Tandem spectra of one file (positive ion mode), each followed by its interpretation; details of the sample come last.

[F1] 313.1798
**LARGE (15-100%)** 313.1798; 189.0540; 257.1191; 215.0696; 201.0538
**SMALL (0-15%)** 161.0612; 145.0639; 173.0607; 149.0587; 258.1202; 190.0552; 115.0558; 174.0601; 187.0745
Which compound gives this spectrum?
Ion C20H25O3+, likely [M+H]+ of C20H24O3; structure open. Elutes at 8.6 min.
Fragment ions: 313.1798 = C20H25O3+ (precursor); 257.1191 = C16H17O3+ (C4H8 lost); 215.0696 = C13H11O3+ (C7H14 lost); 201.0538 = C12H9O3+ (C8H16 lost); 189.0540 = C11H9O3+ (C9H16 lost); 187.0745 = C12H11O2+ (C8H14O lost); 173.0607 = C11H9O2+ (C9H16O lost); 149.0587 = C9H9O2+ (C11H16O lost); 145.0639 = C10H9O+ (C10H16O2 lost)

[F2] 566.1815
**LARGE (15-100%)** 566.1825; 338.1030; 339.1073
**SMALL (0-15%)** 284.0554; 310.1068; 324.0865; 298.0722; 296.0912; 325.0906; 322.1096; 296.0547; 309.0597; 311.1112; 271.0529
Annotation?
Ion C33H28NO8+, likely [M+H]+ of C33H27NO8; structure open. Class: Quinolines and derivatives. Elutes at 8.1 min.
Fragment ions: 566.1825 = C33H28NO8+ (precursor); 339.1073 = C16H19O8+; 338.1030 = C19H16NO5+; 324.0865 = C18H14NO5+; 322.1096 = C19H16NO4+; 310.1068 = C18H16NO4+; 309.0597 = C14H13O8+; 298.0722 = C16H12NO5+; 296.0912 = C17H14NO4+; 296.0547 = C16H10NO5+; 284.0554 = C15H10NO5+

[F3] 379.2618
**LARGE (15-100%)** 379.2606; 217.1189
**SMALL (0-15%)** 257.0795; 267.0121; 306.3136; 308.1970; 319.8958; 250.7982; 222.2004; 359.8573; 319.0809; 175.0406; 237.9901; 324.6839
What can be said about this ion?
Ion formula C24H36NaO2+; adduct and structure open. This ion alone may not settle the call. Elutes at 8.7 min.
Fragment ions: 379.2606 = C24H36NaO2+ (precursor); 217.1189 = C12H18NaO2+ (C12H18 lost)

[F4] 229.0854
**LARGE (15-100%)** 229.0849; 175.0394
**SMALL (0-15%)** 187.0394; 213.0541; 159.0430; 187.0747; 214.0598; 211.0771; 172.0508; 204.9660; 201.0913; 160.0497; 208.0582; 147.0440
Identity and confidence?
Ion C14H13O3+, likely [M+H]+ of C14H12O3; structure open. Elutes at 8.7 min.
Fragment ions: 229.0849 = C14H13O3+ (precursor); 213.0541 = C13H9O3+ (CH4 lost); 201.0913 = C13H13O2+ (CO lost); 187.0747 = C12H11O2+ (C2H2O lost); 187.0394 = C11H7O3+ (C3H6 lost); 175.0394 = C10H7O3+ (C4H6 lost); 159.0430 = C10H7O2+ (C4H6O lost); 147.0440 = C9H7O2+ (C5H6O lost)
Structure candidates for C14H12O3 [M+H]+, most likely first: Seselin, CC1(C)C=Cc2c(ccc3ccc(=O)oc23)O1 0.18; Xanthyletin, CC1(C)C=Cc2cc3ccc(=O)oc3cc2O1 0.11; none of these 0.71

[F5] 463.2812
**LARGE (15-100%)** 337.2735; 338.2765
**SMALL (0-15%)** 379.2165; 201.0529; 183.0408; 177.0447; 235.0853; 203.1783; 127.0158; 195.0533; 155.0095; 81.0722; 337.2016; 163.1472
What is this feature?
Ion C23H44O7P+, likely [M+H]+ of C23H43O7P; structure open. Elutes at 8.1 min.
Fragment ions: 337.2735 = C21H37O3+ (C2H7O4P lost); 183.0408 = C5H12O5P+
Structure candidates for C23H43O7P [M+H]+, most likely first: CCCCCC=CCC=CCCCCCCCC(=O)OCC(O)COP(=O)(O)OCC 0.50; CCCCCC=CCC=CCCCCCCCC(=O)OCC(O)COP(=O)(OC)OC (in silico) 0.04; CCCCCC=CCC=CCCCCCCCC(=O)OC(CO)COP(=O)(O)OCC (in silico) 0.03; none of these 0.43

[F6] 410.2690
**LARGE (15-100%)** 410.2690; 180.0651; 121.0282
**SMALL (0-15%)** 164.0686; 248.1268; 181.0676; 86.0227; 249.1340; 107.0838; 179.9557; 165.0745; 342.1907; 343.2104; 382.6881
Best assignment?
Unassigned. Elutes at 8.4 min.

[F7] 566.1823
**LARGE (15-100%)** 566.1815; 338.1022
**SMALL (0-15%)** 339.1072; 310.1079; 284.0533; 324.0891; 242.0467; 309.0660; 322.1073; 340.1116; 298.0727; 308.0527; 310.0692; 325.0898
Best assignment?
Ion C33H28NO8+, likely [M+H]+ of C33H27NO8; structure open. Elutes at 8.1 min.
Fragment ions: 566.1815 = C33H28NO8+ (precursor); 338.1022 = C19H16NO5+; 324.0891 = C18H14NO5+; 322.1073 = C19H16NO4+; 310.1079 = C18H16NO4+; 310.0692 = C17H12NO5+; 298.0727 = C16H12NO5+; 284.0533 = C15H10NO5+; 242.0467 = C13H8NO4+

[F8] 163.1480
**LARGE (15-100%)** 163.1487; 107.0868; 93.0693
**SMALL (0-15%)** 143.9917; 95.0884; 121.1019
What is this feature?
Ion formula C12H19+; adduct and structure open. Elutes at 8.3 min.
Fragment ions: 163.1487 = C12H19+ (precursor); 121.1019 = C9H13+ (C3H6 lost); 107.0868 = C8H11+ (C4H8 lost); 93.0693 = C7H9+ (C5H10 lost)

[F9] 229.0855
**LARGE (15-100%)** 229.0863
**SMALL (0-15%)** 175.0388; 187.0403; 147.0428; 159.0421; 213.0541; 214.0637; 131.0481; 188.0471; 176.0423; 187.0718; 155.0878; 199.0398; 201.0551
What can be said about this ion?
Ion formula C14H13O3+; adduct and structure open. Elutes at 8.9 min.
Fragment ions: 229.0863 = C14H13O3+ (precursor); 213.0541 = C13H9O3+ (CH4 lost); 201.0551 = C12H9O3+ (C2H4 lost); 199.0398 = C12H7O3+ (C2H6 lost); 187.0403 = C11H7O3+ (C3H6 lost); 175.0388 = C10H7O3+ (C4H6 lost); 147.0428 = C9H7O2+ (C5H6O lost); 131.0481 = C9H7O+ (C5H6O2 lost)

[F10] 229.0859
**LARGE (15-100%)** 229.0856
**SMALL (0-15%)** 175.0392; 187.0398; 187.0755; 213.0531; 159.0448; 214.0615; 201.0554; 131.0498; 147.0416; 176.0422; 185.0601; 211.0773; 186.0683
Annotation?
Ion formula C14H13O3+; adduct and structure open. Elutes at 8.2 min.
Fragment ions: 229.0856 = C14H13O3+ (precursor); 213.0531 = C13H9O3+ (CH4 lost); 201.0554 = C12H9O3+ (C2H4 lost); 187.0755 = C12H11O2+ (C2H2O lost); 187.0398 = C11H7O3+ (C3H6 lost); 185.0601 = C12H9O2+ (C2H4O lost); 175.0392 = C10H7O3+ (C4H6 lost); 159.0448 = C10H7O2+ (C4H6O lost); 131.0498 = C9H7O+ (C5H6O2 lost)

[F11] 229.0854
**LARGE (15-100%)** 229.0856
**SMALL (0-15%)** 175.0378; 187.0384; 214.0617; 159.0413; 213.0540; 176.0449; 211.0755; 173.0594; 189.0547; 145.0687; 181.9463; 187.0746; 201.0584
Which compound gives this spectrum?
Ion C14H13O3+, likely [M+H]+ of C14H12O3; structure open. Elutes at 8.2 min.
Fragment ions: 229.0856 = C14H13O3+ (precursor); 213.0540 = C13H9O3+ (CH4 lost); 211.0755 = C14H11O2+ (H2O lost); 189.0547 = C11H9O3+ (C3H4 lost); 187.0746 = C12H11O2+ (C2H2O lost); 187.0384 = C11H7O3+ (C3H6 lost); 175.0378 = C10H7O3+ (C4H6 lost); 173.0594 = C11H9O2+ (C3H4O lost)
Structure candidates for C14H12O3 [M+H]+, most likely first: Seselin, CC1(C)C=Cc2c(ccc3ccc(=O)oc23)O1 0.19; Xanthyletin, CC1(C)C=Cc2cc3ccc(=O)oc3cc2O1 0.11; none of these 0.70

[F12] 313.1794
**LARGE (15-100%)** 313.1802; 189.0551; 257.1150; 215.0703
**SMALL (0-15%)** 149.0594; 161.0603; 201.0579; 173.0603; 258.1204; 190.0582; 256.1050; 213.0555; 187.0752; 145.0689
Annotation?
Ion C20H25O3+, likely [M+H]+ of C20H24O3; structure open. Elutes at 8.5 min.
Fragment ions: 313.1802 = C20H25O3+ (precursor); 257.1150 = C16H17O3+ (C4H8 lost); 215.0703 = C13H11O3+ (C7H14 lost); 213.0555 = C13H9O3+ (C7H16 lost); 189.0551 = C11H9O3+ (C9H16 lost); 187.0752 = C12H11O2+ (C8H14O lost); 173.0603 = C11H9O2+ (C9H16O lost); 161.0603 = C10H9O2+ (C10H16O lost); 149.0594 = C9H9O2+ (C11H16O lost)

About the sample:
Sample origin: Citrus sinensis
Acquired on: maXis 4G
Preparation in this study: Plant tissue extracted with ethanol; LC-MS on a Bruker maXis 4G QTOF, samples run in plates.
This injection: genotype: rootstock: Sour Orange; material: Roots; health: Sick; strain: Parson Brown; hlb disease rating: 3
Project: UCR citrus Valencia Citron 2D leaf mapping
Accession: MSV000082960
